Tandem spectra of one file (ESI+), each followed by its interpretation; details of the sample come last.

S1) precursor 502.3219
71.049:38 87.044:449[C4H7O2+] 89.060:999[C4H9O2+] 109.005:44 131.070:41[C6H11O3+] 133.086:474 135.020:52 153.031:49 177.112:89 348.161:47
Annotation?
Composition C22H48NO11+; not identified further. Likely class: Organooxygen compounds. Confidence 0.94. tR 3.1 min.
Structure candidates, most likely first: NCCOCCOCCOCCOCCOCCOCCOCCOCCOCCOCCO as [M+H]+ 0.24; C=COCCOCCOCCOCCOCCOCCOCCOCCOCCOCCO as [M+NH4]+ 0.16; CC(C)(C)OC(=O)COCCOCCOCCOCCOCCOCCOCCOCCO as [M+NH4]+ 0.04; CCOCCOCCOCCOCCOCCOCCOCCOCCOCCOC(C)=O as [M+NH4]+ 0.04; CCOCCOCCOCCOCCOCCOCCOCCOCCOCCC(=O)OC as [M+NH4]+ 0.03; something else 0.49

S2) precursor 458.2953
73.029:61[C3H5O2+] 73.065:24 87.044:366[C4H7O2+] 89.060:999[C4H9O2+] 115.075:241[C6H11O2+] 131.070:51[C6H11O3+] 133.086:532 177.112:127 447.347:34 458.297:107[precursor]
What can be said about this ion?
C20H44NO10+; most likely C20H40O10 as [M+NH4]+. No structure assigned. Likely class: Organooxygen compounds. Confidence 0.92. tR 3.1 min.
Structure candidates, most likely first: 1,4,7,10,13,16,19,22,25,28-decaoxacyclotriacontane, C1COCCOCCOCCOCCOCCOCCOCCOCCOCCO1 as [M+NH4]+ 0.15; NCCOCCOCCOCCOCCOCCOCCOCCOCCOCCO as [M+H]+ 0.11; C=COCCOCCOCCOCCOCCOCCOCCOCCOCCO as [M+NH4]+ (in silico) 0.08; something else 0.66

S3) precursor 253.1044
93.070:34[C7H9+] 111.080:101[C7H11O+] 161.065:32 193.083:559[C9H14NaO3+ (loss of C2H4O2)] 229.092:41 234.951:136 247.103:30 248.941:31 249.091:303 253.104:999[precursor]
What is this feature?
C11H18NaO5+; most likely C11H18O5 as [M+Na]+. No structure assigned. Confidence 0.96. tR 3.2 min.

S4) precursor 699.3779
87.044:37[C4H7O2+] 89.060:127[C4H9O2+] 109.005:8 133.086:59 169.122:23[C10H17O2+] 187.133:46[C10H19O3+] 188.136:8 601.320:19 639.358:8 699.378:999[precursor]
What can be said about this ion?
C30H60NaO16+; most likely C30H60O16 as [M+Na]+. No structure assigned. Likely class: Organooxygen compounds. This ion alone may not settle the call. Confidence 0.91. tR 3.5 min.

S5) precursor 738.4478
87.044:999[C4H7O2+] 89.060:320[C4H9O2+] 103.039:20 131.070:50[C6H11O3+] 133.086:179 177.112:38 219.123:26
Best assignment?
C32H68NO17+; most likely C32H64O17 as [M+NH4]+. No structure assigned. Confidence 0.96. tR 3.6 min.
Structure candidates for C32H64O17 [M+NH4]+, most likely first: CC(=O)OCCOCCOCCOCCOCCOCCOCCOCCOCCOCCOCCOCCOCCOCCOCCO 0.44; something else 0.56

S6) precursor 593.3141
71.049:19[C4H7O+] 73.029:20[C3H5O2+] 87.044:61[C4H7O2+] 89.060:213[C4H9O2+] 133.086:123 177.112:31 188.103:15 419.226:22 547.310:21[C25H48NaO11+ (loss of CH2O2)] 593.314:999[precursor]
Annotation?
C26H50NaO13+; most likely C26H50O13 as [M+Na]+. No structure assigned. This ion alone may not settle the call. Confidence 0.92. tR 3.9 min.

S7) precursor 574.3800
87.044:44[C4H7O2+] 89.060:329[C4H9O2+] 97.101:36 125.096:41[C8H13O+] 133.086:187 169.122:222[C10H17O2+] 177.112:48 185.117:22 187.133:999[C10H19O3+] 188.136:43
Identity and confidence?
C26H56NO12+; most likely C26H52O12 as [M+NH4]+. No structure assigned. Confidence 0.99. tR 3.9 min.
Structure candidates for C26H52O12 [M+NH4]+, most likely first: O=C(CCCCCCCO)OCCOCCOCCOCCOCCOCCOCCOCCOCCO (in silico) 0.16; CCCCCC(O)CC(=O)OCCOCCOCCOCCOCCOCCOCCOCCOCCO (in silico) 0.03; something else 0.81

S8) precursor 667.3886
71.049:76[C4H7O+] 73.029:38[C3H5O2+] 87.044:154[C4H7O2+] 89.060:389[C4H9O2+] 131.070:30[C6H11O3+] 133.086:258 166.090:32 177.112:69 283.175:29[C12H27O7+] 667.388:999[precursor]
Identity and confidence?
Level 4: C32H58O14 | [M+H]+. tR 4.0 min.

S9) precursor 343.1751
93.070:252[C7H9+] 105.033:136[C7H5O+] 105.070:220[C8H9+] 121.065:124[C8H9O+] 121.101:233[C9H13+] 145.101:488[C11H13+] 163.075:198[C10H11O2+] 163.112:999[C11H15O+] 223.133:474[C13H19O3+] 283.153:263[C15H23O5+ (loss of C2H4O2)]
Best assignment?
C17H27O7+; most likely C17H26O7 as [M+H]+. No structure assigned. Confidence 0.99. tR 4.3 min.

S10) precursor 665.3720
73.029:97[C3H5O2+] 73.065:49[C4H9O+] 80.055:41 87.044:128[C4H7O2+] 89.060:515[C4H9O2+] 102.067:48 133.086:250 177.112:98 188.103:38 665.372:999[precursor]
What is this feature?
C30H58NaO14+; most likely C30H58O14 as [M+Na]+. No structure assigned. This ion alone may not settle the call. Confidence 0.91. tR 4.4 min.

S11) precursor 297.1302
67.055:51[C5H7+] 95.086:887[C7H11+] 155.107:90[C9H15O2+] 204.933:29 215.128:70[C11H19O4+ (loss of C2H3NaO2)] 232.928:155 237.110:376[C11H18NaO4+ (loss of C2H4O2)] 237.145:36 250.939:90 297.131:999[precursor]
What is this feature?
C13H22NaO6+; most likely C13H22O6 as [M+Na]+. No structure assigned. Likely class: Carboxylic acids and derivatives. Confidence 0.97. tR 4.5 min.
Structure candidates for C13H22O6 [M+Na]+, most likely first: 2,2-bis(acetyloxymethyl)pentyl acetate, CCCC(COC(C)=O)(COC(C)=O)COC(C)=O 0.14; 4,7-diacetyloxyheptyl acetate, CC(=O)OCCCC(CCCOC(C)=O)OC(C)=O 0.06; (3,5-diacetyloxy-2,4-dimethylpentyl) acetate, CC(=O)OCC(C)C(OC(C)=O)C(C)COC(C)=O 0.06; CCCCC(OC(C)=O)C(COC(C)=O)OC(C)=O (in silico) 0.06; something else 0.68

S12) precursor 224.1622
81.070:94[C6H9+] 93.070:94[C7H9+] 105.070:73[C8H9+] 107.086:126[C8H11+] 113.964:75 123.117:73[C9H15+] 165.127:293[C11H17O+ (loss of H6NNaO)] 176.981:143 199.997:99 224.162:999[precursor]
Annotation?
C11H23NNaO2+; most likely C11H23NO2 as [M+Na]+. No structure assigned. This ion alone may not settle the call. Confidence 0.92. tR 4.6 min.

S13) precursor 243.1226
55.018:413[C3H3O+] 67.055:125[C5H7+] 81.070:236[C6H9+] 105.070:71[C8H9+] 113.060:999[C6H9O2+] 119.086:66[C9H11+] 121.101:75[C9H13+] 123.117:119[C9H15+] 147.117:284[C11H15+ (loss of CH4O5)] 165.128:115[C11H17O+ (loss of CH2O4)]
Identity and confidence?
C12H19O5+; most likely C12H18O5 as [M+H]+. No structure assigned. Confidence 0.95. tR 4.7 min.
Structure candidates for C12H18O5 [M+H]+, most likely first: 2-(1-prop-2-enoyloxypropan-2-yloxy)propyl prop-2-enoate, C=CC(=O)OCC(C)OC(C)COC(=O)C=C 0.04; dipropylene glycol diacrylate, C=CC(=O)OC(CC)OC(CC)OC(=O)C=C 0.04; 1-(2-prop-2-enoyloxypropoxy)propan-2-yl prop-2-enoate, C=CC(=O)OC(C)COCC(C)OC(=O)C=C 0.04; 2-(2-prop-2-enoyloxypropoxy)propyl prop-2-enoate, C=CC(=O)OCC(C)OCC(C)OC(=O)C=C 0.03; something else 0.85

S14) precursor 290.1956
57.034:173[C3H5O+] 71.049:221[C4H7O+] 81.070:125[C6H9+] 93.070:79[C7H9+] 95.086:283[C7H11+] 109.101:80[C8H13+] 135.117:268[C10H15+] 153.127:999[C10H17O+] 184.170:517[C11H22NO+] 213.149:266[C12H21O3+ (loss of C2H7NO2)]
Which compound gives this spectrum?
Composition C14H28NO5+; not identified further. Confidence 1.00. tR 4.8 min.

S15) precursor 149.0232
65.039:38[C5H5+ (loss of C3O3)] 84.960:62 88.953:125 93.070:59 97.008:47 105.033:621[C7H5O+ (loss of CO2)] 107.085:64 121.028:181[C7H5O2+ (loss of CO)] 122.019:74 149.023:999[precursor]
Annotation?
Composition C8H5O3+; not identified further. Confidence 0.97. tR 4.9 min.

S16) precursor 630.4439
81.070:37 87.044:44[C4H7O2+] 89.060:283[C4H9O2+] 133.086:155 163.148:38 171.138:105[C10H19O2+] 177.112:39 225.185:999[C14H25O2+] 226.188:51 243.195:115[C14H27O3+]
Identity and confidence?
C30H64NO12+; most likely C30H60O12 as [M+NH4]+. No structure assigned. Likely class: Fatty Acyls. Confidence 0.96. tR 5.0 min.

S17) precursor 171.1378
57.070:299[C4H9+] 67.055:36[C5H7+] 88.953:207 97.008:35 106.963:46 109.101:55[C8H13+ (loss of C2H6O2)] 127.112:36[C8H15O+ (loss of C2H4O)] 130.008:30 148.018:43 171.138:999[precursor]
What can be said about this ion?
Composition C10H19O2+; not identified further. May be an in-source fragment. Confidence 0.93. tR 5.0 min.

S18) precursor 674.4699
81.070:35 87.044:52[C4H7O2+] 89.060:315[C4H9O2+] 133.086:183 163.148:36 171.138:57[C10H19O2+] 177.112:50 225.185:999[C14H25O2+] 226.188:55 243.195:104[C14H27O3+]
What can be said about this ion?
C32H68NO13+; most likely C32H64O13 as [M+NH4]+. No structure assigned. Likely class: Fatty Acyls. Confidence 0.98. tR 5.0 min.
Structure candidates for C32H64O13 [M+NH4]+, most likely first: O=C(CCCCCCCCCCCO)OCCOCCOCCOCCOCCOCCOCCOCCOCCOCCO (in silico) 0.12; O=C(O)CCCCCCCCCCCOCCOCCOCCOCCOCCOCCOCCOCCOCCOCCO (in silico) 0.03; something else 0.85

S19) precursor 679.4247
67.055:95[C5H7+] 73.029:183[C3H5O2+] 73.065:86[C4H9O+] 80.055:90 87.044:310[C4H7O2+] 89.060:999[C4H9O2+] 133.086:494 177.112:156 447.349:81 679.425:979[precursor]
Identity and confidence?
C32H64NaO13+; most likely C32H64O13 as [M+Na]+. No structure assigned. Likely class: Fatty Acyls. This ion alone may not settle the call. Confidence 0.91. tR 5.0 min.

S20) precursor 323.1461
79.054:130[C6H7+] 83.010:109[C2H4NaO2+] 93.070:289[C7H9+] 121.101:690[C9H13+] 139.112:113[C9H15O+] 203.104:150[C11H16NaO2+] 232.928:84 263.125:859[C13H20NaO4+ (loss of C2H4O2)] 263.160:120 323.146:999[precursor]
Identity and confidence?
C15H24NaO6+; most likely C15H24O6 as [M+Na]+. No structure assigned. Confidence 0.91. tR 5.0 min.

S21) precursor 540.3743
81.070:55[C6H9+] 85.065:58[C5H9O+] 87.044:67[C4H7O2+] 89.060:221[C4H9O2+] 95.085:77[C7H11+] 133.086:137 171.138:68[C10H19O2+] 241.180:999[C14H25O3+] 242.183:63 481.243:57
What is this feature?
C26H54NO10+; most likely C26H50O10 as [M+NH4]+. No structure assigned. Confidence 0.96. tR 5.0 min.

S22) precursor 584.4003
81.070:33 87.044:42[C4H7O2+] 89.060:197[C4H9O2+] 95.085:56[C7H11+] 109.101:24 133.086:110 171.138:37 177.112:29 241.180:999[C14H25O3+] 242.183:64
What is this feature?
C28H58NO11+; most likely C28H54O11 as [M+NH4]+. No structure assigned. Confidence 0.97. tR 5.1 min.

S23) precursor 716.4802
73.029:22 81.070:41[C6H9+] 87.044:59[C4H7O2+] 89.060:281[C4H9O2+] 95.085:64[C7H11+] 133.086:165 161.132:25 177.112:43 241.180:999[C14H25O3+] 242.183:49
What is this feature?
C34H70NO14+; most likely C34H66O14 as [M+NH4]+. No structure assigned. Confidence 0.98. tR 5.1 min.

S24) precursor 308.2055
57.070:74[C4H9+] 103.039:21 139.052:281 148.057:27 171.138:999[C10H19O2+] 172.141:37 202.104:262 249.146:36 277.095:32
What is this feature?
C14H30NO6+; most likely C14H26O6 as [M+NH4]+. No structure assigned. Confidence 0.93. tR 5.1 min.
Structure candidates for C14H26O6 [M+NH4]+, most likely first: 2-[2-(2-octanoyloxyethoxy)ethoxy]acetic acid, CCCCCCCC(=O)OCCOCCOCC(=O)O 0.49; something else 0.51

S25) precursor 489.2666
171.138:6[C10H19O2+] 231.084:9[C8H16NaO6+] 305.156:17[C12H26NaO7+] 319.136:37[C12H24NaO8+] 345.153:8[C14H26NaO8+] 363.163:114[C14H28NaO9+] 371.117:16 431.262:133[C20H40NaO8+ (loss of C2H2O2)] 432.266:8 489.267:999[precursor]
What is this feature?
C22H42NaO10+; most likely C22H42O10 as [M+Na]+. No structure assigned. Likely class: Carboxylic acids and derivatives. Confidence 0.99. tR 5.3 min.
Structure candidates for C22H42O10 [M+Na]+, most likely first: CCCCCCCC(=O)OCCOCCOCCOCCOCCOCCOCC(=O)O 0.43; CCCCC(CC)C(=O)OCCOCCOCCOCCOCCOCCOCC(=O)O 0.28; something else 0.29

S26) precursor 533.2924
89.060:9[C4H9O2+] 230.248:13 231.084:14[C8H16NaO6+] 275.109:18[C10H20NaO7+] 349.182:9[C14H30NaO8+] 363.163:55[C14H28NaO9+] 407.189:41[C16H32NaO10+] 475.288:113[C22H44NaO9+ (loss of C2H2O2)] 476.290:13 533.293:999[precursor]
Annotation?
C24H46NaO11+; most likely C24H46O11 as [M+Na]+. No structure assigned. Confidence 0.98. tR 5.3 min.
Structure candidates for C24H46O11 [M+Na]+, most likely first: CCCCCCCC(=O)OCCOCCOCCOCCOCCOCCOCCOCC(=O)O 0.42; CCCCC(CC)C(=O)OCCOCCOCCOCCOCCOCCOCCOCC(=O)O 0.28; something else 0.30

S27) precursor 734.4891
57.070:34 87.044:27 89.060:201[C4H9O2+] 133.086:113 171.138:999[C10H19O2+] 172.141:40 177.112:26
Best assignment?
C34H72NO15+; most likely C34H68O15 as [M+NH4]+. No structure assigned. Likely class: Fatty Acyls. Confidence 0.96. tR 5.3 min.
Structure candidates for C34H68O15 [M+NH4]+, most likely first: CCCCCCCC(=O)OCCOCCOCCOCCOCCOCCOCCOCCOCCOCCOCCOCCOCCO 0.57; CCCCC(CC)C(=O)OCCOCCOCCOCCOCCOCCOCCOCCOCCOCCOCCOCCOCCO 0.04; something else 0.39

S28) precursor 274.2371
57.070:41[C4H9+] 72.045:141[C3H6NO+] 85.101:20 184.206:138[C12H26N+ (loss of C3H6O3)] 212.201:999[C13H26NO+ (loss of C2H6O2)] 213.204:56 246.243:100[C14H32NO2+ (loss of CO)]
What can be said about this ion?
Composition C15H32NO3+; not identified further. Likely class: Carboxylic acids and derivatives. Confidence 0.99. tR 5.6 min.

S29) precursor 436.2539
79.054:69[C6H7+] 93.070:161[C7H9+] 98.984:213 107.085:305[C8H11+] 121.101:115[C9H13+] 149.133:999[C11H17+] 241.180:64[C14H25O3+] 329.195:100[C17H29O6+] 389.146:80 407.160:108
Best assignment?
C20H38NO9+; most likely C20H34O9 as [M+NH4]+. No structure assigned. Confidence 0.93. tR 5.6 min.

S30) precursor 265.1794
57.070:675[C4H9+] 81.070:52[C6H9+] 93.070:43[C7H9+] 135.044:46[C8H7O2+] 147.117:38[C11H15+] 191.107:94[C12H15O2+ (loss of C4H10O)] 205.159:87[C14H21O+ (loss of C2H4O2)] 209.117:113[C12H17O3+ (loss of C4H8)] 219.174:64[C15H23O+ (loss of CH2O2)] 265.180:999[precursor]
Identity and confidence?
Composition C16H25O3+; not identified further. Confidence 1.00. tR 5.6 min.

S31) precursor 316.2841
70.065:34[C4H8N+] 87.044:790[C4H7O2+] 88.076:92[C4H10NO+] 95.086:30 102.091:75[C5H12NO+] 179.143:37 230.248:56[C14H32NO+ (loss of C4H6O2)] 256.263:551[C16H34NO+ (loss of C2H4O2)] 257.266:40 316.284:999[precursor]
Annotation?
Composition C18H38NO3+; not identified further. Confidence 1.00. tR 5.6 min.

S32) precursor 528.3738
59.050:92[C3H7O+] 81.070:49[C6H9+] 87.044:47[C4H7O2+] 87.080:58[C5H11O+] 89.060:256[C4H9O2+] 133.086:146 185.154:999[C11H21O2+] 357.148:94 363.204:225 363.705:104
What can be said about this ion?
C25H54NO10+; most likely C25H50O10 as [M+NH4]+. No structure assigned. Confidence 0.95. tR 5.6 min.
Structure candidates for C25H50O10 [M+NH4]+, most likely first: CCCCCCCCC(=O)OCCOCCOCCOCCOCCOCCOCCOCCO 0.44; something else 0.56

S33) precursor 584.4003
81.070:62[C6H9+] 87.044:72[C4H7O2+] 89.060:487[C4H9O2+] 95.086:92[C7H11+] 133.086:315 161.133:101[C12H17+] 177.112:88 197.154:541[C12H21O2+] 241.180:999[C14H25O3+] 242.183:69
Annotation?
C28H58NO11+; most likely C28H54O11 as [M+NH4]+. No structure assigned. Confidence 0.97. tR 5.7 min.

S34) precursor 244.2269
57.070:175[C4H9+] 62.060:999[C2H8NO+] 69.034:424[C4H5O+] 72.045:599[C3H6NO+] 79.054:293[C6H7+] 81.070:394[C6H9+] 85.065:401[C5H9O+] 107.085:353[C8H11+] 202.217:401[C12H28NO+ (loss of C2H2O)] 244.227:356[precursor]
Which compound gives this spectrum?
Fragments are those of a N-acylethanolamine. Mass fits NAE 12:0, C14H29NO2, as [M+H]+. tR 5.7 min.

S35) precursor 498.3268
73.029:94[C3H5O2+] 105.070:134[C8H9+] 119.085:304[C9H11+] 133.101:178 171.138:999[C10H19O2+] 175.148:652[C13H19+] 176.151:226 377.193:89 437.214:216 438.218:159
Which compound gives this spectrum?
C23H48NO10+; most likely C23H44O10 as [M+NH4]+. No structure assigned. Likely class: Carboxylic acids and derivatives. Confidence 0.98. tR 5.8 min.
Structure candidates for C23H44O10 [M+NH4]+, most likely first: CCCCCCCC(=O)OCCOCCOCCOCCOCCOCCOCC(=O)OC 0.18; CCCCCCCC(=O)OCCOCCOCCOCCOCCOCCOCCC(=O)O 0.11; CCCCC(CC)C(=O)OCCOCCOCCOCCOCCOCCOCCC(=O)O 0.10; something else 0.61

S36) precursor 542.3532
57.070:39 59.050:52[C3H7O+] 73.029:135[C3H5O2+] 87.044:71[C4H7O2+] 89.060:203[C4H9O2+] 133.086:101 171.138:999[C10H19O2+] 172.141:58 177.112:30 199.169:131[C12H23O2+]
Best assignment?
C25H52NO11+; most likely C25H48O11 as [M+NH4]+. No structure assigned. Confidence 0.96. tR 5.8 min.
Structure candidates for C25H48O11 [M+NH4]+, most likely first: CCCCCCCC(=O)OCCOCCOCCOCCOCCOCCOCCOCCC(=O)O 0.17; CCCCCCCC(=O)OCCOCCOCCOCCOCCOCCOCCOCC(=O)OC 0.13; CCCCC(CC)C(=O)OCCOCCOCCOCCOCCOCCOCCOCCC(=O)O 0.07; something else 0.63

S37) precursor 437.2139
98.984:602 119.086:354[C9H11+] 171.138:999[C10H19O2+] 175.148:795[C13H19+] 269.211:404[C16H29O3+] 317.172:586[C17H26NaO4+] 376.218:331 377.194:775[C19H30NaO6+ (loss of C2H4O2)] 391.144:592 437.211:435[precursor]
Identity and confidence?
C21H34NaO8+; most likely C21H34O8 as [M+Na]+. No structure assigned. Confidence 0.91. tR 5.9 min.

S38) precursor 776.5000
71.086:23 73.029:23 87.044:82[C4H7O2+] 89.060:202[C4H9O2+] 103.039:129[C4H7O3+] 133.086:123 177.112:26 199.169:999[C12H23O2+] 200.173:47 325.274:25
Identity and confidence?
C36H74NO16+; most likely C36H70O16 as [M+NH4]+. No structure assigned. Likely class: Carboxylic acids and derivatives. Confidence 0.97. tR 6.0 min.
Structure candidates for C36H70O16 [M+NH4]+, most likely first: CCCCCCCCCC(=O)OCCOCCOCCOCCOCCOCCOCCOCCOCCOCCOCCOCCOCC(=O)O 0.45; CCCCCCCCCC(=O)OCCOC(=O)COCCOCCOCCOCCOCCOCCOCCOCCOCCOCCOCCO (in silico) 0.05; something else 0.50

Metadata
Acquired on: Q Exactive
Study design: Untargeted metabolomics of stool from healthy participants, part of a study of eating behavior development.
Run type: blank
Method: C18 RP-UHPLC, Q Exactive, positive mode
Project: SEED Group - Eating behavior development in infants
Tags: Metabolomics
